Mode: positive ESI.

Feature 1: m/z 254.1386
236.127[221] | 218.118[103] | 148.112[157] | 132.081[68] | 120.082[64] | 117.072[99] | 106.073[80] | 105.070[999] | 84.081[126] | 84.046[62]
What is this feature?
Likely formula C13H19NO4 ([M+H]+, ion C13H20NO4+). Likely class: Benzene and substituted derivatives. Confidence 0.91. RT 1.2 min.
Peak formulas, by exact mass: 84.081: C5H10N+ (loss of C8H10O4); 105.070: C8H9+ (loss of C5H11NO4); 120.082: C8H10N+ (loss of C5H10O4); 132.081: C9H10N+ (loss of C4H10O4); 148.112: C10H14N+ (loss of C3H6O4); 218.118: C13H16NO2+ (loss of 2 H2O)

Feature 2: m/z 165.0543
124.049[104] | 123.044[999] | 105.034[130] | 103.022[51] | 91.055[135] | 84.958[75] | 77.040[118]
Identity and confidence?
Ion formula C9H9O3+; adduct and structure open. Confidence 1.00. RT 2.1 min.
Peak formulas, by exact mass: 91.055: C7H7+ (loss of C2H2O3); 105.034: C7H5O+ (loss of C2H4O2); 123.044: C7H7O2+ (loss of C2H2O)

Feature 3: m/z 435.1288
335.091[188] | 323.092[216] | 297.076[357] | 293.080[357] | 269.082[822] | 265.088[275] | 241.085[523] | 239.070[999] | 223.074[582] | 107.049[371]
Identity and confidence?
Likely formula C21H22O10 ([M+H]+, ion C21H23O10+). Confidence 0.97. RT 2.6 min.
Peak formulas, by exact mass: 107.049: C7H7O+; 239.070: C15H11O3+ (loss of C6H12O7); 241.085: C15H13O3+ (loss of C6H10O7); 269.082: C16H13O4+ (loss of C5H10O6); 293.080: C18H13O4+ (loss of C3H10O6); 297.076: C17H13O5+ (loss of C4H10O5); 323.092: C19H15O5+ (loss of C2H8O5); 335.091: C20H15O5+ (loss of CH8O5)
Ranked candidates for C21H22O10 [M+H]+: O=C1c2ccc(O)c(C3OC(CO)C(O)C(O)C3O)c2OC1(O)Cc1ccc(O)cc1, p=24%; other, p=76%

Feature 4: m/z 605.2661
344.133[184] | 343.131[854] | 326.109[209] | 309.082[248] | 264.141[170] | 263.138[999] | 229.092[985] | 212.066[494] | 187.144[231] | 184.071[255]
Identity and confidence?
Likely formula C26H36N8O9 ([M+H]+, ion C26H37N8O9+). Confidence 0.92. RT 3.0 min.
Peak formulas, by exact mass: 187.144: C9H19N2O2+; 212.066: C8H10N3O4+; 229.092: C7H17O8+; 263.138: C14H19N2O3+; 309.082: C12H13N4O6+; 326.109: C12H16N5O6+
Ranked candidates for C26H36N8O9 [M+H]+: NC(=O)CC(N)C(=O)NC(CC(N)=O)C(=O)NC(CC(N)=O)C(=O)N1CCCC1C(=O)NC(Cc1ccccc1)C(=O)O (in silico), p=23%; other, p=77%

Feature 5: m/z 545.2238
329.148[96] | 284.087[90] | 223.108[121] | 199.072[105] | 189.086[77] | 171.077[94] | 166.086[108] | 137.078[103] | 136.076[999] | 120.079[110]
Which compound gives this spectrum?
Likely formula C26H32N4O9 ([M+H]+, ion C26H33N4O9+). Confidence 0.97. RT 3.2 min.
Peak formulas, by exact mass: 136.076: C8H10NO+; 166.086: C9H12NO2+; 171.077: C7H11N2O3+; 199.072: C8H11N2O4+; 223.108: C11H15N2O3+; 284.087: C11H14N3O6+
Ranked candidates for C26H32N4O9 [M+H]+: NC(CCC(=O)O)C(=O)NC(CO)C(=O)NC(Cc1ccc(O)cc1)C(=O)NC(Cc1ccccc1)C(=O)O (in silico), p=21%; other, p=79%

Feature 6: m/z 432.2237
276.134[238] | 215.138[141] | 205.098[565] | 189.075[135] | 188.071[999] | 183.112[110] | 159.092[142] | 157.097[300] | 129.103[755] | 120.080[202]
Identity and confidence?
Likely formula C21H29N5O5 ([M+H]+, ion C21H30N5O5+). Likely class: Polypeptides. Confidence 0.95. RT 3.3 min.
Peak formulas, by exact mass: 120.080: C8H10N+; 129.103: C6H13N2O+; 157.097: C7H13N2O2+; 159.092: C10H11N2+; 183.112: C9H15N2O2+; 188.071: C11H10NO2+; 205.098: C11H13N2O2+; 276.134: C14H18N3O3+ (loss of C7H12N2O2)
Ranked candidates for C21H29N5O5 [M+H]+: CC(NC(=O)C(NC(=O)CN)C(C)C)C(=O)NC(Cc1c[nH]c2ccccc12)C(=O)O (in silico), p=21%; other, p=79%

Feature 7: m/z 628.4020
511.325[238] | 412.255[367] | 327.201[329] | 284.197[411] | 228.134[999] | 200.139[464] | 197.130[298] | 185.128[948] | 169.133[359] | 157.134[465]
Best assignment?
Likely formula C29H53N7O8 ([M+H]+, ion C29H54N7O8+). Confidence 0.97. RT 3.5 min.
Peak formulas, by exact mass: 157.134: C8H17N2O+; 169.133: C9H17N2O+; 185.128: C9H17N2O2+; 200.139: C9H18N3O2+; 228.134: C10H18N3O3+; 284.197: C14H26N3O3+; 327.201: C14H31O8+; 412.255: C19H34N5O5+

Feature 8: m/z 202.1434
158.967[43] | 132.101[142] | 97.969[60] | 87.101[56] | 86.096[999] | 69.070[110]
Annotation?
Likely formula C10H19NO3 ([M+H]+, ion C10H20NO3+). Confidence 0.96. RT 3.8 min.
Peak formulas, by exact mass: 69.070: C5H9+ (loss of C5H11NO3); 86.096: C5H12N+ (loss of C5H8O3); 132.101: C6H14NO2+ (loss of C4H6O)

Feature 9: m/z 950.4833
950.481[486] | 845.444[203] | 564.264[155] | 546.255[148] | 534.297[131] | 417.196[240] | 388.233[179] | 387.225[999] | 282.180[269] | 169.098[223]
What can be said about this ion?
No annotation. RT 3.9 min.

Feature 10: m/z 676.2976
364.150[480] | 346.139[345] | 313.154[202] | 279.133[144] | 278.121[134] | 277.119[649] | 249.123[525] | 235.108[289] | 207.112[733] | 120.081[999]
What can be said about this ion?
Likely formula C35H41N5O9 ([M+H]+, ion C35H42N5O9+). Confidence 0.96. RT 4.0 min.
Peak formulas, by exact mass: 120.081: C8H10N+; 207.112: C11H15N2O2+; 235.108: C12H15N2O3+; 249.123: C13H17N2O3+; 277.119: C14H17N2O4+; 313.154: C18H21N2O3+; 346.139: C17H20N3O5+; 364.150: C17H22N3O6+
Ranked candidates for C35H41N5O9 [M+H]+: NC(Cc1ccccc1)C(=O)NC(CCC(=O)O)C(=O)NC(CO)C(=O)NC(Cc1ccccc1)C(=O)NC(Cc1ccccc1)C(=O)O (in silico), p=19%; NC(CO)C(=O)NC(Cc1ccccc1)C(=O)NC(CCC(=O)O)C(=O)NC(Cc1ccccc1)C(=O)NC(Cc1ccccc1)C(=O)O (in silico), p=3%; other, p=78%

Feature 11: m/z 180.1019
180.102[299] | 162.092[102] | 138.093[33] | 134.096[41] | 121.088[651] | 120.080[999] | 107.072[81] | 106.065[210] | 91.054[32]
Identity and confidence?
Likely formula C10H13NO2 ([M+H]+, ion C10H14NO2+). Confidence 0.81. RT 4.4 min.
Peak formulas, by exact mass: 106.065: C7H8N+ (loss of C3H6O2); 120.080: C8H10N+ (loss of C2H4O2); 121.088: C8H11N+•; 134.096: C9H12N+ (loss of CH2O2); 162.092: C10H12NO+ (loss of H2O); 180.102: precursor

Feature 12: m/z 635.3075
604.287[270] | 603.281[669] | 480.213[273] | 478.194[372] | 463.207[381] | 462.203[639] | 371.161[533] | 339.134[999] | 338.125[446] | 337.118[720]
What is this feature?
Likely formula C34H42N4O8 ([M+H]+, ion C34H43N4O8+). Confidence 0.96. RT 4.4 min.
Peak formulas, by exact mass: 337.118: C19H17N2O4+; 338.125: C16H20NO7+; 339.134: C19H19N2O4+; 371.161: C20H23N2O5+; 462.203: C26H28N3O5+ (loss of C8H15NO3); 463.207: C23H31N2O8+ (loss of C11H12N2); 480.213: C26H30N3O6+ (loss of C8H13NO2); 603.281: C33H39N4O7+ (loss of CH4O)
Ranked candidates for C34H42N4O8 [M+H]+: CCC1=C(C)C(Cc2[nH]c(C3c4[nH]c(CC5NC(=O)C(C)=C5CCO)c(C)c4C(=O)C3C(=O)OC)c(CCC(=O)O)c2C)NC1=O (in silico), p=21%; other, p=79%

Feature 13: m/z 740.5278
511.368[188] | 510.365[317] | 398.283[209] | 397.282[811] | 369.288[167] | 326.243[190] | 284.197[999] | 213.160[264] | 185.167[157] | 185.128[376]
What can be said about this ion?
Likely formula C37H69N7O8 ([M+H]+, ion C37H70N7O8+). Likely class: Carboxylic acids and derivatives. Confidence 0.95. RT 4.6 min.
Peak formulas, by exact mass: 185.128: C9H17N2O2+; 213.160: C11H21N2O2+; 284.197: C14H26N3O3+; 397.282: C20H37N4O4+; 510.365: C26H48N5O5+

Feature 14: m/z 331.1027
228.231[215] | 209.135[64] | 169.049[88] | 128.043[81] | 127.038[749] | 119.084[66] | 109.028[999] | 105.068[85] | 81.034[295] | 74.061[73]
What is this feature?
Ion formula C14H19O9+; adduct and structure open. Likely class: Carboxylic acids and derivatives. Confidence 1.00. RT 5.0 min.
Peak formulas, by exact mass: 81.034: C5H5O+; 109.028: C6H5O2+; 127.038: C6H7O3+; 169.049: C8H9O4+ (loss of C6H10O5)
Ranked candidates for C14H20O10 [M+H-H2O]+: CC(=O)OCC1OC(O)C(OC(C)=O)C(OC(C)=O)C1OC(C)=O, p=18%; other, p=82%

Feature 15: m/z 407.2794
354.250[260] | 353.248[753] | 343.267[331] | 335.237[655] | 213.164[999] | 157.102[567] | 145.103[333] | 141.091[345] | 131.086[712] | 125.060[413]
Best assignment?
Likely formula C24H38O5 ([M+H]+, ion C24H39O5+). Confidence 0.93. RT 5.2 min.
Peak formulas, by exact mass: 125.060: C7H9O2+; 131.086: C10H11+; 141.091: C8H13O2+; 157.102: C12H13+; 213.164: C16H21+ (loss of C8H18O5); 335.237: C24H31O+ (loss of H8O4); 353.248: C24H33O2+ (loss of 3 H2O)
Ranked candidates for C24H38O5 [M+H]+: CC(CCC(=O)O)C1CCC2C3C(=CC(O)C12C)C1(C)CCC(O)CC1CC3O, p=10%; other, p=90%

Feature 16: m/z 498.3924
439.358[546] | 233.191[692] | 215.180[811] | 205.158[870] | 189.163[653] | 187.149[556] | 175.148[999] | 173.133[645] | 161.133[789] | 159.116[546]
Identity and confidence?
Ion formula C32H52NO3+; adduct and structure open. Confidence 0.97. RT 5.9 min.
Peak formulas, by exact mass: 159.116: C12H15+; 161.133: C12H17+; 173.133: C13H17+; 175.148: C13H19+; 187.149: C14H19+; 189.163: C14H21+; 205.158: C14H21O+; 215.180: C16H23+; 233.191: C16H25O+; 439.358: C30H47O2+ (loss of C2H5NO)

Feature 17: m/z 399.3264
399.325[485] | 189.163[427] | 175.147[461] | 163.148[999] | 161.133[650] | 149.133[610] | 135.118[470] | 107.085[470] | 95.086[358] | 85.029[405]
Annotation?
Ion formula C27H43O2+; adduct and structure open. Confidence 1.00. RT 6.5 min.
Peak formulas, by exact mass: 85.029: C4H5O2+; 95.086: C7H11+; 107.085: C8H11+; 149.133: C11H17+; 161.133: C12H17+; 163.148: C12H19+; 175.147: C13H19+; 189.163: C14H21+; 399.325: precursor

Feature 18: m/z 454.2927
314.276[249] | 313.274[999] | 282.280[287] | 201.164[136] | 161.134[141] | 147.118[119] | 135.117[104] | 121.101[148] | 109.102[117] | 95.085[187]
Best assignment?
Fragments are those of a lysophosphatidylethanolamine. Mass fits LPE 16:0, C21H44NO7P, as [M+H]+. Branching and the place of the chain on the backbone are not determined. RT 6.5 min.
Peak formulas, by exact mass: 109.102: C8H13+; 121.101: C9H13+; 135.117: C10H15+; 147.118: C11H15+; 201.164: C15H21+; 282.280: C18H36NO+ (loss of C3H9O6P); 313.274: C19H37O3+ (loss of C2H8NO4P)

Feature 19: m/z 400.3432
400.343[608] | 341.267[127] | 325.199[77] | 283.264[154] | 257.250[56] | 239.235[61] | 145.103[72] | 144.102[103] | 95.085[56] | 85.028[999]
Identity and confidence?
Level 3: CAR 16:0 | C23H45NO4 | [M+H]+. RT 6.9 min.
Peak formulas, by exact mass: 85.028: C4H5O2+; 95.085: C7H11+; 144.102: C7H14NO2+; 283.264: C18H35O2+ (loss of C5H11NO2); 400.343: precursor

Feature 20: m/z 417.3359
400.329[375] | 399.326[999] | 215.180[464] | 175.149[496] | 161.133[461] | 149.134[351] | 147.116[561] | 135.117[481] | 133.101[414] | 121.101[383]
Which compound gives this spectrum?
Ion formula C27H45O3+; adduct and structure open. Confidence 1.00. RT 6.9 min.
Peak formulas, by exact mass: 121.101: C9H13+; 133.101: C10H13+; 135.117: C10H15+; 147.116: C11H15+; 161.133: C12H17+; 175.149: C13H19+; 215.180: C16H23+; 399.326: C27H43O2+ (loss of H2O)

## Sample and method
Organism or sample type: Acinonyx jubatus
Acquired on: maXis
Run details: health: healthy; time: DAY 102; method: C18 positive ESI maXis; material: feces
Study: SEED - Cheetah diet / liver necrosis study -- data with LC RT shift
